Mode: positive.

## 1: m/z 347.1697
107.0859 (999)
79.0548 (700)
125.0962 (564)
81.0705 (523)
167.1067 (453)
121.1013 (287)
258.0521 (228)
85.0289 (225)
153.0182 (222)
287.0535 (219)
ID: Composition C16H27O8+; not identified further. (p = 0.99). CE 27.5.
Fragment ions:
167.1067 C10H15O2+
153.0182 C7H5O4+
125.0962 C8H13O+
121.1013 C9H13+
107.0859 C8H11+
85.0289 C4H5O2+
81.0705 C6H9+
79.0548 C6H7+

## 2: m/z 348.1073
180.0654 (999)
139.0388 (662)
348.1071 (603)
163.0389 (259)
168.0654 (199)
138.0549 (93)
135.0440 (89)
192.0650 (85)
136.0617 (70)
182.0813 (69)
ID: Composition C17H18NO7+; not identified further. (p = 0.99). CE 27.5.
Fragment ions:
348.1071 precursor
192.0650 C10H10NO3+
182.0813 C9H12NO3+
180.0654 C9H10NO3+
168.0654 C8H10NO3+
163.0389 C9H7O3+
139.0388 C7H7O3+
138.0549 C7H8NO2+
135.0440 C8H7O2+

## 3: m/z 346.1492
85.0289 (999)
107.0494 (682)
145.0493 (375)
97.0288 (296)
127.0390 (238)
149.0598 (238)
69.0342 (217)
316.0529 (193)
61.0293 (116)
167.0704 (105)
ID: Composition C15H24NO8+; not identified further. Class: Organooxygen compounds. (p = 1.00). CE 27.5.
Fragment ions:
167.0704 C9H11O3+
149.0598 C9H9O2+
145.0493 C6H9O4+
127.0390 C6H7O3+
107.0494 C7H7O+
97.0288 C5H5O2+
85.0289 C4H5O2+
69.0342 C4H5O+
61.0293 C2H5O2+

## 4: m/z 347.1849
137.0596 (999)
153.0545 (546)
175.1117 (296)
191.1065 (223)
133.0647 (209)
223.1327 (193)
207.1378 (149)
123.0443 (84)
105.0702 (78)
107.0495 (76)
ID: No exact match. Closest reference: 4-[4-(1,3-benzodioxol-5-yl)-2,3-dimethylbutyl]-2-methoxyphenol, COc1cc(CC(C)C(C)Cc2ccc3c(c2)OCO3)ccc1O ([M+H]+ 329.1747), shifted by +18.0106 (+H2O). Ion formula C20H27O5+. Likely change: water added: a hydrated form, or a less dehydrated ion of the same compound. Treat the relationship as a lead only. CE 27.5.
Fragment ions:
223.1327 C13H19O3+
207.1378 C13H19O2+
175.1117 C12H15O+
153.0545 C8H9O3+
137.0596 C8H9O2+
133.0647 C9H9O+
123.0443 C7H7O2+
107.0495 C7H7O+
105.0702 C8H9+

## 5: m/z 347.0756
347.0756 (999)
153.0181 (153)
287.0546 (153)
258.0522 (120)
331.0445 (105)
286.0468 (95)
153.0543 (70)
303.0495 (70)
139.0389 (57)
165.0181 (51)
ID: Neutral formula C17H14O8 ([M+H]+); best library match Syringetin, SMILES COc1cc(-c2oc3cc(O)cc(O)c3c(=O)c2O)cc(OC)c1O. (Flavonoids). CE 27.5.
Fragment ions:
347.0756 precursor
331.0445 C16H11O8+
303.0495 C15H11O7+
287.0546 C15H11O6+
286.0468 C15H10O6+•
258.0522 C14H10O5+•
165.0181 C8H5O4+
153.0543 C8H9O3+ (*c1cc(OC)c(O)c(OC)c1)
153.0181 C7H5O4+
139.0389 C7H7O3+

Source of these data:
Study organism: Kadsura longipedunculata
Mass spectrometer: Q Exactive
Study: Reference metabolome of Kadsura longipedunculata, several tissues, redundant spectra removed
